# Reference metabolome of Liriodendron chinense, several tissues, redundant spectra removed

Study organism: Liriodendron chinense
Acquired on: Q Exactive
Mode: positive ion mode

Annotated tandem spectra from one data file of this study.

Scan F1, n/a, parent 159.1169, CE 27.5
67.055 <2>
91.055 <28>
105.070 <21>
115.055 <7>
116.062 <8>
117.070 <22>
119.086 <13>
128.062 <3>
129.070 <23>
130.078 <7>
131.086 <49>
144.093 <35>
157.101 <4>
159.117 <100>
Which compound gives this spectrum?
Composition C12H15+; not identified further.
Annotated peaks: 159.117 = C12H15+ (precursor) | 144.093 = C11H12+• | 131.086 = C10H11+ | 130.078 = C10H10+• | 129.070 = C10H9+ | 119.086 = C9H11+ | 117.070 = C9H9+ | 116.062 = C9H8+• | 115.055 = C9H7+ | 105.070 = C8H9+ | 91.055 = C7H7+ | 67.055 = C5H7+

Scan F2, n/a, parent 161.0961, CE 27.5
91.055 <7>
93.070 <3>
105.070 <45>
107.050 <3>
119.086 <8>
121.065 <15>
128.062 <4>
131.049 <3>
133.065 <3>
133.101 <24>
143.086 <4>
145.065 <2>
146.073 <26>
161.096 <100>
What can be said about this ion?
Composition C11H13O+; not identified further.
Chance of each structure: 4% 2,8-dimethyl-3,4-dihydro-2H-chromen-4-ol, Cc1cccc2c1OC(C)CC2O as [M+H-H2O]+ | 3% 2,6-dimethyl-2H-chromene, Cc1ccc2c(c1)C=CC(C)O2 as [M+H]+ | 3% 2,7-dimethyl-2H-chromene, Cc1ccc2c(c1)OC(C)C=C2 as [M+H]+ | 3% Cc1ccc2c(c1)C(O)C(C)CO2 as [M+H-H2O]+ (in silico) | 87% other
Annotated peaks: 161.096 = C11H13O+ (precursor) | 146.073 = C10H10O+• | 145.065 = C10H9O+ | 143.086 = C11H11+ | 133.101 = C10H13+ | 133.065 = C9H9O+ | 131.049 = C9H7O+ | 121.065 = C8H9O+ | 119.086 = C9H11+ | 107.050 = C7H7O+ | 105.070 = C8H9+ | 93.070 = C7H9+ | 91.055 = C7H7+

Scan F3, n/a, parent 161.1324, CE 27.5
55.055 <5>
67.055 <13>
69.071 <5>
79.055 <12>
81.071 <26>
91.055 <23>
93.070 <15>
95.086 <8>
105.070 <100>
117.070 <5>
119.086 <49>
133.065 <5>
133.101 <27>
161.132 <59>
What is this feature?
Composition C12H17+; not identified further.
Annotated peaks: 161.132 = C12H17+ (precursor) | 133.101 = C10H13+ | 119.086 = C9H11+ | 117.070 = C9H9+ | 105.070 = C8H9+ | 95.086 = C7H11+ | 93.070 = C7H9+ | 91.055 = C7H7+ | 81.071 = C6H9+ | 79.055 = C6H7+ | 69.071 = C5H9+ | 67.055 = C5H7+ | 55.055 = C4H7+

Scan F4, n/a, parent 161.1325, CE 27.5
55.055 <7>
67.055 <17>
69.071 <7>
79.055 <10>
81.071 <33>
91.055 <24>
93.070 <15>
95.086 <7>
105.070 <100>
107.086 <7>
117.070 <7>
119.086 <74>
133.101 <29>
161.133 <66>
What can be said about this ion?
Composition C12H17+; not identified further.
Annotated peaks: 161.133 = C12H17+ (precursor) | 133.101 = C10H13+ | 119.086 = C9H11+ | 117.070 = C9H9+ | 107.086 = C8H11+ | 105.070 = C8H9+ | 95.086 = C7H11+ | 93.070 = C7H9+ | 91.055 = C7H7+ | 81.071 = C6H9+ | 79.055 = C6H7+ | 69.071 = C5H9+ | 67.055 = C5H7+ | 55.055 = C4H7+

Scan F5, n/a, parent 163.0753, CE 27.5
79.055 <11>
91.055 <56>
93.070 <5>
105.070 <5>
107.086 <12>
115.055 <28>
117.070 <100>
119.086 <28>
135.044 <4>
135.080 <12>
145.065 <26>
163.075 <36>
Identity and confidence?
Composition C10H11O2+; not identified further.
Annotated peaks: 163.075 = C10H11O2+ (precursor) | 145.065 = C10H9O+ | 135.080 = C9H11O+ | 119.086 = C9H11+ | 117.070 = C9H9+ | 115.055 = C9H7+ | 107.086 = C8H11+ | 105.070 = C8H9+ | 93.070 = C7H9+ | 91.055 = C7H7+ | 79.055 = C6H7+

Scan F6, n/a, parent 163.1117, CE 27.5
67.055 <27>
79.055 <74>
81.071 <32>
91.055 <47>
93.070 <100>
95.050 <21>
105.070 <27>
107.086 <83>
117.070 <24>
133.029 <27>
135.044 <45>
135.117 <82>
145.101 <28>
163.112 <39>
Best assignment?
Composition C11H15O+; not identified further.
Annotated peaks: 163.112 = C11H15O+ (precursor) | 145.101 = C11H13+ | 135.117 = C10H15+ | 117.070 = C9H9+ | 107.086 = C8H11+ | 105.070 = C8H9+ | 95.050 = C6H7O+ | 93.070 = C7H9+ | 91.055 = C7H7+ | 81.071 = C6H9+ | 79.055 = C6H7+ | 67.055 = C5H7+

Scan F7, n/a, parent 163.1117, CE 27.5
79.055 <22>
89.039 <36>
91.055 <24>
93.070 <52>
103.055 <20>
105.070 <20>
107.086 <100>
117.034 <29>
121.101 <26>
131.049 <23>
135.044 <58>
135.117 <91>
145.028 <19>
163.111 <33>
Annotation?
Composition C11H15O+; not identified further.
Annotated peaks: 163.111 = C11H15O+ (precursor) | 135.117 = C10H15+ | 121.101 = C9H13+ | 107.086 = C8H11+ | 105.070 = C8H9+ | 103.055 = C8H7+ | 93.070 = C7H9+ | 91.055 = C7H7+ | 89.039 = C7H5+ | 79.055 = C6H7+

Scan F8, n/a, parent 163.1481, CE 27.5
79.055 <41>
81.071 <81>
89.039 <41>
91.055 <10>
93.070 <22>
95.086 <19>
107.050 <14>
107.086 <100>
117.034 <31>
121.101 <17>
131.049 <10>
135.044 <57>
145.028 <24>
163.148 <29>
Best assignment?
Composition C12H19+; not identified further.
Annotated peaks: 163.148 = C12H19+ (precursor) | 121.101 = C9H13+ | 107.086 = C8H11+ | 95.086 = C7H11+ | 93.070 = C7H9+ | 91.055 = C7H7+ | 81.071 = C6H9+ | 79.055 = C6H7+

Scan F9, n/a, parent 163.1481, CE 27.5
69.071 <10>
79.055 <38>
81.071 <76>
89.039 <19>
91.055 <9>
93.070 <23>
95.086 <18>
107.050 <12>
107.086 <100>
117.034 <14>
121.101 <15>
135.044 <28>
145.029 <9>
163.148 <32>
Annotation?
Composition C12H19+; not identified further.
Annotated peaks: 163.148 = C12H19+ (precursor) | 121.101 = C9H13+ | 107.086 = C8H11+ | 95.086 = C7H11+ | 93.070 = C7H9+ | 91.055 = C7H7+ | 81.071 = C6H9+ | 79.055 = C6H7+ | 69.071 = C5H9+

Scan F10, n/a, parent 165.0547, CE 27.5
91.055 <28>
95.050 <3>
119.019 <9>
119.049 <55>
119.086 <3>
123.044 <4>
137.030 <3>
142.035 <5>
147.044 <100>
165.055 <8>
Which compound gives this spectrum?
C9H8O3, seen as [M+H]+. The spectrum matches p-coumaric acid, O=C(O)C=Cc1ccc(O)cc1 (MSI level 2). The spectrum does not separate it from 3-hydroxycinnamic acid (O=C(O)C=Cc1cccc(O)c1).
Annotated peaks: 165.055 = C9H9O3+ (precursor) | 147.044 = C9H7O2+ | 123.044 = C7H7O2+ | 119.049 = C8H7O+ | 95.050 = C6H7O+ | 91.055 = C7H7+

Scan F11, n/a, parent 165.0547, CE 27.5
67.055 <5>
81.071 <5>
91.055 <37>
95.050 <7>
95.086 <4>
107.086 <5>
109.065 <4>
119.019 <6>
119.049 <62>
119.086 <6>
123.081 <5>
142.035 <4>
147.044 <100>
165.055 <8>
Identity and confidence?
Composition C9H9O3+; not identified further. Likely class: Cinnamic acids and derivatives.
Annotated peaks: 165.055 = C9H9O3+ (precursor) | 147.044 = C9H7O2+ | 119.049 = C8H7O+ | 109.065 = C7H9O+ | 95.050 = C6H7O+ | 91.055 = C7H7+ | 81.071 = C6H9+ | 67.055 = C5H7+

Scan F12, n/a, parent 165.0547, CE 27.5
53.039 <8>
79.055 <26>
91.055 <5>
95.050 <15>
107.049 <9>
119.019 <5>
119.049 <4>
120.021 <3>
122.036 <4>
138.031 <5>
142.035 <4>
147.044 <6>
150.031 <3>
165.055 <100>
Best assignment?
Composition C9H9O3+; not identified further.
Annotated peaks: 165.055 = C9H9O3+ (precursor) | 150.031 = C8H6O3+• | 147.044 = C9H7O2+ | 138.031 = C7H6O3+• | 122.036 = C7H6O2+• | 120.021 = C7H4O2+• | 119.049 = C8H7O+ | 107.049 = C7H7O+ | 95.050 = C6H7O+ | 91.055 = C7H7+ | 79.055 = C6H7+ | 53.039 = C4H5+
